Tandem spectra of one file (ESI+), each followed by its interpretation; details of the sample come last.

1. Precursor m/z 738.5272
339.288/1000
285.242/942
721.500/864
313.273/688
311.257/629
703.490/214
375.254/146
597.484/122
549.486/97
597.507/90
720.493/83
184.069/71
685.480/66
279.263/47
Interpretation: The ion is C38H77NO10P+. Likely class: Glycerophospholipids. Elutes at 296 s.
Fragment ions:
  285.242 C17H33O3+
  311.257 C19H35O3+
  313.273 C19H37O3+
  339.288 C21H39O3+
  375.254 C23H35O4+
  549.486 C35H65O4+ (loss of C3H12NO6P)
  597.484 C32H70O7P+ (loss of C6H7NO3)
  597.507 C36H69O6+ (loss of C2H8NO4P)
  685.480 C38H70O8P+ (loss of 2 H2O + NH3)
  703.490 C38H72O9P+ (loss of H2O + NH3)
  721.500 C38H74O10P+ (loss of NH3)

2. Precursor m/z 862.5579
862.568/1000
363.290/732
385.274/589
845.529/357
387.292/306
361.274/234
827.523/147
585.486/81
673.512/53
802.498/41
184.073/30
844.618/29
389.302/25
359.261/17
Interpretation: The ion is C48H81NO10P+. Likely class: Glycerophospholipids. Elutes at 297 s.
Fragment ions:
  184.073 C5H15NO4P+
  361.274 C23H37O3+
  363.290 C23H39O3+
  385.274 C25H37O3+
  585.486 C38H65O4+
  802.498 C45H73NO9P+ (loss of C3H8O)
  827.523 C48H76O9P+ (loss of H2O + NH3)
  845.529 C48H78O10P+ (loss of NH3)
  862.568 precursor

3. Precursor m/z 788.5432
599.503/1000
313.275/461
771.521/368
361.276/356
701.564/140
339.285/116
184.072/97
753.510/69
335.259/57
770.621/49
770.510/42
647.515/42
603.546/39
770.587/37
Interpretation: The ion is C42H79NO10P+. Elutes at 308 s.
Fragment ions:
  184.072 C5H15NO4P+
  313.275 C19H37O3+
  335.259 C21H35O3+
  599.503 C39H67O4+ (loss of C3H12NO6P)
  647.515 C40H72O4P+ (loss of C2H7NO6)
  753.510 C42H74O9P+ (loss of H2O + NH3)
  771.521 C42H76O10P+ (loss of NH3)

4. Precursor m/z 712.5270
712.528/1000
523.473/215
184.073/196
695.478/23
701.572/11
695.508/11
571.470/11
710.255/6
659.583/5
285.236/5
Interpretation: Lipid: PC O-32:4 (C40H74NO7P, [M+H]+). Elutes at 310 s.
Fragment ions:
  184.073 C5H15NO4P+
  523.473 C33H63O4+ (loss of C7H12NO3P)
  571.470 C37H63O4+ (loss of C3H12NO3P)
  712.528 precursor

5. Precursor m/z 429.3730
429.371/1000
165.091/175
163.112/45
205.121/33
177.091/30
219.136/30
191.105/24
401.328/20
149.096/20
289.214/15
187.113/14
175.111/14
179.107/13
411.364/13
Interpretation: The ion is C29H49O2+. Elutes at 328 s.
Fragment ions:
  149.096 C10H13O+
  163.112 C11H15O+
  165.091 C10H13O2+
  175.111 C12H15O+
  177.091 C11H13O2+
  179.107 C11H15O2+
  187.113 C13H15O+
  191.105 C12H15O2+
  411.364 C29H47O+ (loss of H2O)
  429.371 precursor

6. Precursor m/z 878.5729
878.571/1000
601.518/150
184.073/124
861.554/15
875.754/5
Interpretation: The ion is C45H85NO13P+. Elutes at 329 s.
Fragment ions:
  184.073 C5H15NO4P+
  601.518 C39H69O4+
  861.554 C45H82O13P+ (loss of NH3)
  878.571 precursor

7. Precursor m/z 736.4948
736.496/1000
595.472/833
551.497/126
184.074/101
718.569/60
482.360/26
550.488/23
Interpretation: The ion is C41H71NO8P+. Likely class: Glycerophospholipids. Elutes at 333 s.
Fragment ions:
  184.074 C5H15NO4P+
  595.472 C39H63O4+ (loss of C2H8NO4P)
  736.496 precursor

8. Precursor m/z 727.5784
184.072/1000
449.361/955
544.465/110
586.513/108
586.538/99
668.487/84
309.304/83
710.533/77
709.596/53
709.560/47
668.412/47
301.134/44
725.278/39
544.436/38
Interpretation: Level 3: SM 36:3;O2 | C41H79N2O6P | [M+H]+. Elutes at 336 s.
Fragment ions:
  184.072 C5H15NO4P+
  709.560 C41H78N2O5P+ (loss of H2O)

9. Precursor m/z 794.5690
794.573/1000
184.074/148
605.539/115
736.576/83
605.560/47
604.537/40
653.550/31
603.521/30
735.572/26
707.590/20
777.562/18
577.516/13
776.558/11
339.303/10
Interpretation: The ion is C45H81NO8P+. Elutes at 359 s.
Fragment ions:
  184.074 C5H15NO4P+
  339.303 C25H39+
  577.516 C37H69O4+
  653.550 C43H73O4+ (loss of C2H8NO4P)
  776.558 C45H79NO7P+ (loss of H2O)
  777.562 C45H80NO7P+•
  794.573 precursor

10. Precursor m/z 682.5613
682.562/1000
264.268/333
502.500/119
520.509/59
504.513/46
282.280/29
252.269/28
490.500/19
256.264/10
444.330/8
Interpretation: The ion is C40H76NO7+. Likely class: Sphingolipids. Elutes at 368 s.
Fragment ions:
  252.269 C17H34N+
  264.268 C18H34N+
  282.280 C18H36NO+
  490.500 C33H64NO+ (loss of C7H12O6)
  502.500 C34H64NO+ (loss of C6H12O6)
  504.513 C34H66NO+ (loss of C6H10O6)
  520.509 C34H66NO2+ (loss of C6H10O5)
  682.562 precursor

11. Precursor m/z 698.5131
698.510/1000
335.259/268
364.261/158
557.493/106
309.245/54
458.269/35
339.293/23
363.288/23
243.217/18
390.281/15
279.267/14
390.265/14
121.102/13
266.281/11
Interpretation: Likely formula C39H72NO7P ([M+H]+, ion C39H73NO7P+). Likely class: Glycerophospholipids. Elutes at 385 s.
Fragment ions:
  121.102 C9H13+
  279.267 C19H35O+
  335.259 C21H35O3+
  363.288 C23H39O3+
  364.261 C18H39NO4P+
  390.265 C23H36NO4+
  458.269 C23H41NO6P+
  557.493 C37H65O3+ (loss of C2H8NO4P)
  698.510 precursor

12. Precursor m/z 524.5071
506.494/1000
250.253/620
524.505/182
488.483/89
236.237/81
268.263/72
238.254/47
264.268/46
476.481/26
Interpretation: Best formula C33H65NO3 as [M+H]+; not identified further. Elutes at 391 s.
Fragment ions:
  236.237 C16H30N+
  238.254 C16H32N+
  250.253 C17H32N+
  264.268 C18H34N+
  268.263 C17H34NO+
  488.483 C33H62NO+ (loss of 2 H2O)
  506.494 C33H64NO2+ (loss of H2O)
  524.505 precursor

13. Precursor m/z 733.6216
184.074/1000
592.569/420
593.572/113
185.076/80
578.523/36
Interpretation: SM 36:0;O2, C41H85N2O6P, [M+H]+; sphingomyelin by its class-specific fragments. Elutes at 401 s.
Fragment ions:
  184.074 C5H15NO4P+
  592.569 C38H74NO3+ (loss of C3H12NO3P)

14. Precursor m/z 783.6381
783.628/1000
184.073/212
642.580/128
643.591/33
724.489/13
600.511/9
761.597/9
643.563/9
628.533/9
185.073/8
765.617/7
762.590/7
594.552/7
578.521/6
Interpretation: sphingomyelin; SM 40:3;O2; C45H87N2O6P; [M+H]+. Elutes at 402 s.
Fragment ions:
  184.073 C5H15NO4P+
  600.511 C35H71NO4P+ (loss of C10H17NO2)
  642.580 C42H76NO3+ (loss of C3H12NO3P)
  783.628 precursor

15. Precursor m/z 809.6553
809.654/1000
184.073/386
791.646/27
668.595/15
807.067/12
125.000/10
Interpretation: Likely formula C47H89N2O6P ([M+H]+, ion C47H90N2O6P+). Likely class: Sphingolipids. Elutes at 410 s.
Fragment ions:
  184.073 C5H15NO4P+
  791.646 C47H88N2O5P+ (loss of H2O)
  809.654 precursor

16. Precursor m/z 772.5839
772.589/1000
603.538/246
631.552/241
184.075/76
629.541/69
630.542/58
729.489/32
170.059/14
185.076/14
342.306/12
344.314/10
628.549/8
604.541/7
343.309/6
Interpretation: The ion is C43H83NO8P+. Likely class: Glycerophospholipids. Elutes at 411 s.
Fragment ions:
  170.059 C11H8NO+
  184.075 C12H10NO+
  344.314 C20H42NO3+
  772.589 precursor

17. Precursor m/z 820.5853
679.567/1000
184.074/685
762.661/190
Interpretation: The ion is C47H83NO8P+. Elutes at 417 s.
Fragment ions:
  184.074 C5H15NO4P+
  679.567 C45H75O4+ (loss of C2H8NO4P)

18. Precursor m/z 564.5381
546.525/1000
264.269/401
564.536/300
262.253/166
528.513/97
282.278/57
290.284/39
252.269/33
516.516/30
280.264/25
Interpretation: Fragments are those of a ceramide. Mass fits Cer 36:2;O2, C36H69NO3, as [M+H]+. Sum composition; the individual chains are not resolved. Elutes at 418 s.
Fragment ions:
  262.253 C18H32N+
  264.269 C18H34N+
  282.278 C18H36NO+
  528.513 C36H66NO+ (loss of 2 H2O)
  546.525 C36H68NO2+ (loss of H2O)
  564.536 precursor

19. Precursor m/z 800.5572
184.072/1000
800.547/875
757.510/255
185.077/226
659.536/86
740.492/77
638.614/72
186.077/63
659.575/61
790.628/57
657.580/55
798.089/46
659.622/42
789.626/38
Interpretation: The ion is C45H80NNaO7P+. Another ion of the same compound would help confirm this. Elutes at 429 s.
Fragment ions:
  659.536 C43H72NaO3+ (loss of C2H8NO4P)
  757.510 C43H75NaO7P+ (loss of C2H5N)
  800.547 precursor

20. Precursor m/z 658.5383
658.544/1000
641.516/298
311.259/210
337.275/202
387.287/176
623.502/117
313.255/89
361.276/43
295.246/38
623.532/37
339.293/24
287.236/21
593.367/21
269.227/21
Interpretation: Fragments are those of a diacylglycerol. Mass fits DG 38:6, C41H68O5, as [M+NH4]+. Elutes at 431 s.
Fragment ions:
  269.227 C20H29+
  287.236 C20H31O+
  311.259 C19H35O3+
  337.275 C21H37O3+
  361.276 C26H35N+•
  387.287 C25H39O3+
  623.502 C41H67O4+ (loss of H2O + NH3)
  641.516 C41H69O5+ (loss of NH3)
  658.544 precursor

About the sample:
Species: Mus musculus
Run details: method: QTOF positive mode; genotype: RAGE knockout; treatment: palmitate + oleate; material: macrophages
Project: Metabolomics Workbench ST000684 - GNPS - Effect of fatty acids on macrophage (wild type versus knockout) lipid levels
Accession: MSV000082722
